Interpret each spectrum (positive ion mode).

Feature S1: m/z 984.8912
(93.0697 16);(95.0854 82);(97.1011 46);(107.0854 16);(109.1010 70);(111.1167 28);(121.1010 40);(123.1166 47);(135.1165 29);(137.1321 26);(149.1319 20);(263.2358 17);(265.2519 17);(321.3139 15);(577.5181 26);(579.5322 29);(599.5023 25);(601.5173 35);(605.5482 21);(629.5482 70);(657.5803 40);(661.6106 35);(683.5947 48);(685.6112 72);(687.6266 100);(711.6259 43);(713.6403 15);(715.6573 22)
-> Lipid: TG 60:4 (C63H114O6, [M+NH4]+). Retention 72.6 min.
Annotated peaks: 93.0697: C7H9+; 95.0854: C7H11+; 97.1011: C7H13+; 107.0854: C8H11+; 109.1010: C8H13+; 111.1167: C8H15+; 121.1010: C9H13+; 123.1166: C9H15+; 135.1165: C10H15+; 137.1321: C10H17+; 149.1319: C11H17+; 263.2358: C18H31O+; 265.2519: C18H33O+; 321.3139: C22H41O+; 577.5181: C37H69O4+; 579.5322: C37H71O4+; 599.5023: C39H67O4+; 601.5173: C39H69O4+; 605.5482: C39H73O4+; 629.5482: C41H73O4+; 657.5803: C43H77O4+; 661.6106: C43H81O4+; 683.5947: C45H79O4+; 685.6112: C45H81O4+; 687.6266: C45H83O4+; 711.6259: C47H83O4+; 713.6403: C47H85O4+; 715.6573: C47H87O4+

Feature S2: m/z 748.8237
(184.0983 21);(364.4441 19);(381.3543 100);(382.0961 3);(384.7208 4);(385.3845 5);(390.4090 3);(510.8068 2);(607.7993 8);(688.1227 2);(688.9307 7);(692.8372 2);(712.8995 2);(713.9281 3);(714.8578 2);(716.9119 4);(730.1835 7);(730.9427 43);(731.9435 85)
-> Unassigned. Retention 72.7 min.

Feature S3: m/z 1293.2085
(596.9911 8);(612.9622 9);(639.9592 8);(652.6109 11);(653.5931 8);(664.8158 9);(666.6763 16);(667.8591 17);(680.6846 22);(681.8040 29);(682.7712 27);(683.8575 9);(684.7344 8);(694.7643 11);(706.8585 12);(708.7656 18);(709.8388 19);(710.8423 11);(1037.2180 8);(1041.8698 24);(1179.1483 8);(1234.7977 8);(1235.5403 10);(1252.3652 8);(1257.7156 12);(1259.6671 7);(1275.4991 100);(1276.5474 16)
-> Unknown. Retention 72.8 min.

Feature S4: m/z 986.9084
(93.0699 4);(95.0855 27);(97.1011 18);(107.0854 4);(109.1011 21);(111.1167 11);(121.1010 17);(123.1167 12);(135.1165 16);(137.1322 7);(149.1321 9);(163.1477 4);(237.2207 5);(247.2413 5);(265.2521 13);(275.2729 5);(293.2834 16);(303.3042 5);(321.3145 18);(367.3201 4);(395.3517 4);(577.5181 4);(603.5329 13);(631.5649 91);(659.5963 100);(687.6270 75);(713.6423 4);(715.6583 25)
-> Level 3: TG 60:3 | C63H116O6 | [M+NH4]+. Retention 72.9 min.
Annotated peaks: 93.0699: C7H9+; 95.0855: C7H11+; 97.1011: C7H13+; 109.1011: C8H13+; 111.1167: C8H15+; 121.1010: C9H13+; 123.1167: C9H15+; 135.1165: C10H15+; 137.1322: C10H17+; 149.1321: C11H17+; 163.1477: C12H19+; 237.2207: C16H29O+; 247.2413: C18H31+; 265.2521: C18H33O+; 275.2729: C20H35+; 293.2834: C20H37O+; 303.3042: C22H39+; 321.3145: C22H41O+; 367.3201: C23H43O3+; 577.5181: C37H69O4+; 603.5329: C39H71O4+; 631.5649: C41H75O4+; 659.5963: C43H79O4+; 687.6270: C45H83O4+; 713.6423: C47H85O4+; 715.6583: C47H87O4+

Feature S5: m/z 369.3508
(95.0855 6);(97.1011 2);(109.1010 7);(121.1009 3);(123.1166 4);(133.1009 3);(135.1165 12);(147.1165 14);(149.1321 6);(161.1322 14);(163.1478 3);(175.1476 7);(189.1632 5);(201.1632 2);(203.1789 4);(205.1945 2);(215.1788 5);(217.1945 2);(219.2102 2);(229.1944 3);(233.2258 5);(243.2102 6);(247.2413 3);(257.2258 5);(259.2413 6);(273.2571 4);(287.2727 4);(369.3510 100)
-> Composition C27H45+; not identified further. Class: Steroids and steroid derivatives. Retention 72.9 min.
Annotated peaks: 95.0855: C7H11+; 97.1011: C7H13+; 109.1010: C8H13+; 121.1009: C9H13+; 123.1166: C9H15+; 133.1009: C10H13+; 135.1165: C10H15+; 147.1165: C11H15+; 149.1321: C11H17+; 161.1322: C12H17+; 163.1478: C12H19+; 175.1476: C13H19+; 189.1632: C14H21+; 201.1632: C15H21+; 203.1789: C15H23+; 205.1945: C15H25+; 215.1788: C16H23+; 217.1945: C16H25+; 219.2102: C16H27+; 229.1944: C17H25+; 233.2258: C17H29+; 243.2102: C18H27+; 247.2413: C18H31+; 257.2258: C19H29+; 259.2413: C19H31+; 273.2571: C20H33+; 287.2727: C21H35+; 369.3510: C27H45+ precursor

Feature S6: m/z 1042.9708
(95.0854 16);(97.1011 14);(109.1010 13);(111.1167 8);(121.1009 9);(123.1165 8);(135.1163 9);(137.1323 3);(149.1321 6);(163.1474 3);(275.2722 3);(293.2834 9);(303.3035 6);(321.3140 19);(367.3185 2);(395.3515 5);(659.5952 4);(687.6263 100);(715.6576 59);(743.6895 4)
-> C67H128NO6+; most likely C67H124O6 as [M+NH4]+. No structure assigned. Class: Glycerolipids. Retention 73.8 min.
Annotated peaks: 95.0854: C7H11+; 97.1011: C7H13+; 109.1010: C8H13+; 111.1167: C8H15+; 121.1009: C9H13+; 123.1165: C9H15+; 135.1163: C10H15+; 149.1321: C11H17+; 293.2834: C20H37O+; 303.3035: C22H39+; 321.3140: C22H41O+; 395.3515: C25H47O3+; 659.5952: C43H79O4+; 687.6263: C45H83O4+; 715.6576: C47H87O4+; 743.6895: C49H91O4+

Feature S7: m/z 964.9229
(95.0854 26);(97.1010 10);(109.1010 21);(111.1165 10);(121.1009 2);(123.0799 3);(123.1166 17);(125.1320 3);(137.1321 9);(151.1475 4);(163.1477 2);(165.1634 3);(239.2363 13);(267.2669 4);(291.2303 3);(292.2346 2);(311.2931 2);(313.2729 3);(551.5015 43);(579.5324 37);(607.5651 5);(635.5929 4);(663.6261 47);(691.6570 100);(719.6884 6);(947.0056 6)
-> [M+NH4]+ of TG 58:0, C61H118O6 (rule-based lipid annotation). Sum composition; the individual chains are not resolved. Retention 74.1 min.
Annotated peaks: 95.0854: C7H11+; 97.1010: C7H13+; 109.1010: C8H13+; 111.1165: C8H15+; 123.1166: C9H15+; 137.1321: C10H17+; 151.1475: C11H19+; 239.2363: C16H31O+; 551.5015: C35H67O4+; 579.5324: C37H71O4+; 607.5651: C39H75O4+; 663.6261: C43H83O4+; 691.6570: C45H87O4+; 719.6884: C47H91O4+

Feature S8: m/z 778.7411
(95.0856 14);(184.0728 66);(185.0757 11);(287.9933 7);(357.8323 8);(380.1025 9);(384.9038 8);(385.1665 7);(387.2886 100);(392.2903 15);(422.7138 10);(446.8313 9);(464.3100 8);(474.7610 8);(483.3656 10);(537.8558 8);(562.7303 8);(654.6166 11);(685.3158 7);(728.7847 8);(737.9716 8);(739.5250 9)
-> No confident match or formula. Retention 75.1 min.

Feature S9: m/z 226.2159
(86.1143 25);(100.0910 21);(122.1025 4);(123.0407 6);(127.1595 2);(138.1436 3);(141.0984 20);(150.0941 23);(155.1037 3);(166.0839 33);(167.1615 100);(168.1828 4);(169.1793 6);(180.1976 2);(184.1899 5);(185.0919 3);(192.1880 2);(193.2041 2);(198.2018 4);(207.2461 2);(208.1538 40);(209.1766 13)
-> Not annotated. Retention 75.2 min.

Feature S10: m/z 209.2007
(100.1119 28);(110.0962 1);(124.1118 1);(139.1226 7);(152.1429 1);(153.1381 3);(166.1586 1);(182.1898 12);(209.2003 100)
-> C13H25N2+; most likely C13H24N2 as [M+H]+. No structure assigned. Retention 76.7 min.
Annotated peaks: 100.1119: C6H14N+; 139.1226: C8H15N2+; 153.1381: C9H17N2+; 166.1586: C11H20N+; 182.1898: C12H24N+; 209.2003: C13H25N2+ precursor

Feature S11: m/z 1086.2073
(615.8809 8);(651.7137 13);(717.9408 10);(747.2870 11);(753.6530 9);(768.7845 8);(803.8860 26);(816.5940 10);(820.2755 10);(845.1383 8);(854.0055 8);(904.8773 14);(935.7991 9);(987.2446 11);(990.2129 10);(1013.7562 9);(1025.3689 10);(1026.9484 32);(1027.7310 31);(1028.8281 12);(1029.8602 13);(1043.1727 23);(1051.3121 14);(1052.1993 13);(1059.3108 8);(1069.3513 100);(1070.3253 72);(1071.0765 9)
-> Unknown. Retention 77.2 min.

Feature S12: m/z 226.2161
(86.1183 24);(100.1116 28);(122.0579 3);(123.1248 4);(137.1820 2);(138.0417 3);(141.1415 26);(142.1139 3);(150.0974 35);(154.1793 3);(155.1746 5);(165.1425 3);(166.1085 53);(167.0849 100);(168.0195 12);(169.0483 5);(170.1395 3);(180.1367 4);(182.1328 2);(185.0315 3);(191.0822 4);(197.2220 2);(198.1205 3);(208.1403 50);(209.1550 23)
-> No annotation. Retention 77.4 min.

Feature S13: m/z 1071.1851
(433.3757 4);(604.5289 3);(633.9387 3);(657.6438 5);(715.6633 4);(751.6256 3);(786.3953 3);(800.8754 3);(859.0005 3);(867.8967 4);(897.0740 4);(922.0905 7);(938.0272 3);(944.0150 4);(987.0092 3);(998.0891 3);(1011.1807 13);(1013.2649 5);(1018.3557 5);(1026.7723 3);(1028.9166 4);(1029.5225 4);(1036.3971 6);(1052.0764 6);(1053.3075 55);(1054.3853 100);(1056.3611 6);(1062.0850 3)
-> Unknown. Retention 77.7 min.

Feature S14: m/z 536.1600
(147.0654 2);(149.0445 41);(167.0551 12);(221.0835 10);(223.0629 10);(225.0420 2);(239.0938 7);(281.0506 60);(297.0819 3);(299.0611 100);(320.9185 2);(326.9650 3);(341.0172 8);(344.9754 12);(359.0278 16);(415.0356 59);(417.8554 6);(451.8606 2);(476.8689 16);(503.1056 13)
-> No annotation. Retention 78.3 min.

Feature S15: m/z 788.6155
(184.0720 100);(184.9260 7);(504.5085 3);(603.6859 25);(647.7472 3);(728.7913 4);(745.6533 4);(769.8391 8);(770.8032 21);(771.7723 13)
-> [M+H]+ of PC 36:1, C44H86NO8P (rule-based lipid annotation). Retention 78.6 min.
Annotated peaks: 184.0720: C5H15NO4P+

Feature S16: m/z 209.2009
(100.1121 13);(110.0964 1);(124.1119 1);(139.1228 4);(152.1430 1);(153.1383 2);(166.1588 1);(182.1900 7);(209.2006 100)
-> C13H25N2+; most likely C13H24N2 as [M+H]+. No structure assigned. Retention 78.8 min.
Annotated peaks: 100.1121: C6H14N+; 110.0964: C7H12N+; 124.1119: C8H14N+; 139.1228: C8H15N2+; 152.1430: C10H18N+; 153.1383: C9H17N2+; 166.1588: C11H20N+; 182.1900: C12H24N+; 209.2006: C13H25N2+ precursor

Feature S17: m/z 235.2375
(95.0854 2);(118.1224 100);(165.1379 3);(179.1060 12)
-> Composition C12H31N2O2+; not identified further. Retention 80.4 min.
Annotated peaks: 118.1224: C6H16NO+

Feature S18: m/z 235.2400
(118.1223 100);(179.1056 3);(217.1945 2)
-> Composition C12H31N2O2+; not identified further. Retention 81.6 min.
Annotated peaks: 118.1223: C6H16NO+

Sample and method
Organism or sample type: Homo sapiens
Acquired on: LTQ Orbitrap Velos
Preparation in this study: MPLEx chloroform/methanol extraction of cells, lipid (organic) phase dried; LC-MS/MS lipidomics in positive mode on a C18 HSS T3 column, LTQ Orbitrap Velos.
Run details: time: 24 h; material: primary lung fibroblasts; treatment: icMERS-CoV infection; method: lipidomics LC-MS/MS, HSST3 column, positive mode
Study: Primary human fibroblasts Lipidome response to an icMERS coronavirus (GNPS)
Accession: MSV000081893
